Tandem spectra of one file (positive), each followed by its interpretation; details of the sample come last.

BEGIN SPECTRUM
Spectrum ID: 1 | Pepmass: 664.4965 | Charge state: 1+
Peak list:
- (57.0710 19) C4H9+
- (59.0501 2)
- (67.0553 3)
- (69.0709 11) C5H9+
- (71.0865 16) C5H11+
- (81.0707 21) C6H9+
- (83.0863 12) C6H11+
- (85.1018 9) C6H13+
- (95.0862 29) C7H11+
- (97.1018 12) C7H13+
- (109.1016 15) C8H13+
- (111.1173 11) C8H15+
- (123.1172 8) C9H15+
- (137.1332 7) C10H17+
- (153.1181 2)
- (192.9531 2)
- (254.2489 3)
- (268.2644 3)
- (313.2723 3)
- (523.4725 100)
END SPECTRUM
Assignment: Level 3: PE 30:0 | C35H70NO8P | [M+H]+. It comes off at 5283 s.

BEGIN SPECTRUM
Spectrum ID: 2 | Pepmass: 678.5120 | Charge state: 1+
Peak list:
- (55.0553 4) C4H7+
- (57.0709 17) C4H9+
- (67.0551 6) C5H7+
- (69.0708 11) C5H9+
- (71.0865 13) C5H11+
- (81.0707 19) C6H9+
- (83.0863 18) C6H11+
- (85.1020 9) C6H13+
- (95.0862 30) C7H11+
- (97.1017 16) C7H13+
- (109.1016 20) C8H13+
- (111.1174 9) C8H15+
- (123.1171 15) C9H15+
- (125.1329 5) C9H17+
- (137.1327 6) C10H17+
- (151.1481 2)
- (268.2638 6)
- (299.2583 4)
- (313.2737 2)
- (537.4877 100)
END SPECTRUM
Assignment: Lipid: PE 31:0 (C36H72NO8P, [M+H]+). Only the total of carbons and double bonds is known. It comes off at 5284 s.

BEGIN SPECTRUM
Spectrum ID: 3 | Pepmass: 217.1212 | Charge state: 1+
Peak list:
- (60.0567 31)
- (80.0118 2)
- (80.9487 2)
- (81.0452 2) C4H5N2+ (C6H8N4 lost)
- (81.0710 2) C6H9+ (C4H4N6 lost)
- (82.0534 2)
- (85.0516 15)
- (95.0612 2) C5H7N2+ (C5H6N4 lost)
- (98.0717 2) C4H8N3+ (C6H5N3 lost)
- (110.0717 16) C5H8N3+ (C5H5N3 lost)
- (111.0797 4)
- (122.0715 2) C6H8N3+ (C4H5N3 lost)
- (123.0671 7) C5H7N4+ (C5H6N2 lost)
- (124.0869 3) C6H10N3+ (C4H3N3 lost)
- (130.0748 2)
- (133.0762 17) C8H9N2+ (C2H4N4 lost)
- (134.0713 11) C7H8N3+ (C3H5N3 lost)
- (135.0668 12) C6H7N4+ (C4H6N2 lost)
- (137.0821 3) C6H9N4+ (C4H4N2 lost)
- (149.0823 8) C7H9N4+ (C3H4N2 lost)
- (151.0979 2) C7H11N4+ (C3H2N2 lost)
- (158.0715 26) C9H8N3+ (CH5N3 lost)
- (161.0829 3) C8H9N4+ (C2H4N2 lost)
- (174.0779 3) C8H8N5+ (C2H5N lost)
- (175.0979 41) C9H11N4+ (CH2N2 lost)
- (176.0926 16)
- (176.1034 3)
- (176.1063 3)
- (176.1183 2)
- (177.1012 9) C8H11N5+•
- (200.0938 4) C10H10N5+ (NH3 lost)
- (202.1090 4)
- (217.1200 100) C10H13N6+ (precursor)
END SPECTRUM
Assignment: The ion is C10H13N6+. It comes off at 5284 s.

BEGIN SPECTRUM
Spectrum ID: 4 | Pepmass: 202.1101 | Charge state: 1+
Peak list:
- (79.0299 4)
- (93.0455 3)
- (120.0560 13) C6H6N3+ (C4H6N2 lost)
- (121.0638 2)
- (134.0716 3)
- (161.0822 100) C8H9N4+ (C2H3N lost)
- (162.0907 3)
- (175.0975 4)
- (179.0928 15)
- (202.1087 33) C10H12N5+ (precursor)
END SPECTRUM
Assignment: The ion is C10H12N5+. It comes off at 5284 s.

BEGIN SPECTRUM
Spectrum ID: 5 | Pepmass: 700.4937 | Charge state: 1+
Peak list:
- (60.9381 4)
- (71.0862 8) C5H11+
- (83.0865 7) C6H11+
- (85.0117 5)
- (95.0861 7) C7H11+
- (109.1017 12) C8H13+
- (120.9664 74)
- (122.0347 6)
- (164.0084 100) C2H8NNaO4P+
- (195.8186 7)
- (358.9350 6)
- (360.3228 7)
- (389.8836 7)
- (414.1131 6)
- (466.2859 7)
- (537.4915 47) C34H65O4+ (C2H7NNaO4P lost)
- (559.4724 37) C34H64NaO4+ (C2H8NO4P lost)
END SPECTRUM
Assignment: Likely formula C36H72NO8P ([M+Na]+, ion C36H72NNaO8P+). It comes off at 5284 s.

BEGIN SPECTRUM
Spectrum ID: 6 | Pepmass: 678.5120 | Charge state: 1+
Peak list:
- (55.0554 3)
- (57.0710 20) C4H9+
- (67.0553 6) C5H7+
- (69.0709 14) C5H9+
- (71.0865 16) C5H11+
- (81.0707 19) C6H9+
- (83.0864 19) C6H11+
- (85.1020 12) C6H13+
- (95.0862 31) C7H11+
- (97.1018 14) C7H13+
- (109.1017 21) C8H13+
- (111.1172 9) C8H15+
- (123.1172 13) C9H15+
- (125.1330 6) C9H17+
- (137.1326 9) C10H17+
- (151.1485 4)
- (165.1643 2)
- (268.2634 6)
- (299.2565 4)
- (313.2740 4)
- (537.4880 100)
END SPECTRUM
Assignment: PE 31:0, C36H72NO8P, [M+H]+; phosphatidylethanolamine by its class-specific fragments. Sum composition; the individual chains are not resolved. It comes off at 5285 s.

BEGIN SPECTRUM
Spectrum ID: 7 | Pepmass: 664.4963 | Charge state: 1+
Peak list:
- (57.0710 20) C4H9+
- (67.0554 6) C5H7+
- (69.0708 12) C5H9+
- (71.0865 17) C5H11+
- (81.0708 18) C6H9+
- (83.0862 12) C6H11+
- (85.1023 9) C6H13+
- (95.0861 25) C7H11+
- (97.1019 13) C7H13+
- (109.1016 14) C8H13+
- (111.1173 12) C8H15+
- (123.1170 16) C9H15+
- (125.1335 6) C9H17+
- (137.1332 8) C10H17+
- (254.2489 3)
- (523.4728 100)
END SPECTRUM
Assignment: Lipid: PE 30:0 (C35H70NO8P, [M+H]+). It comes off at 5285 s.

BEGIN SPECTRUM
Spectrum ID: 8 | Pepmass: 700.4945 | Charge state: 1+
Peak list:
- (57.0710 6) C4H9+
- (69.0708 4)
- (81.0708 3)
- (83.0865 6) C6H11+
- (95.0863 14) C7H11+
- (97.1019 3)
- (111.8830 2)
- (120.9666 78)
- (145.9984 3)
- (164.0084 100) C2H8NNaO4P+
- (279.2362 3)
- (326.8824 3)
- (537.4885 65) C32H66NaO4+ (C4H6NO4P lost)
- (559.4700 41)
- (657.4446 5)
END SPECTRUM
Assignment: Likely formula C36H72NO8P ([M+Na]+, ion C36H72NNaO8P+). It comes off at 5285 s.

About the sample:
Organism or sample type: Streptomyces coelicolor
MS platform: Diones UltiMate 3000
Preparation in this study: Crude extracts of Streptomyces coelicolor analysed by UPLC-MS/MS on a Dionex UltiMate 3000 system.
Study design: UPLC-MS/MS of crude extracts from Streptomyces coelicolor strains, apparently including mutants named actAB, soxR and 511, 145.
Dataset: Streptomyces data August 2019
Accession: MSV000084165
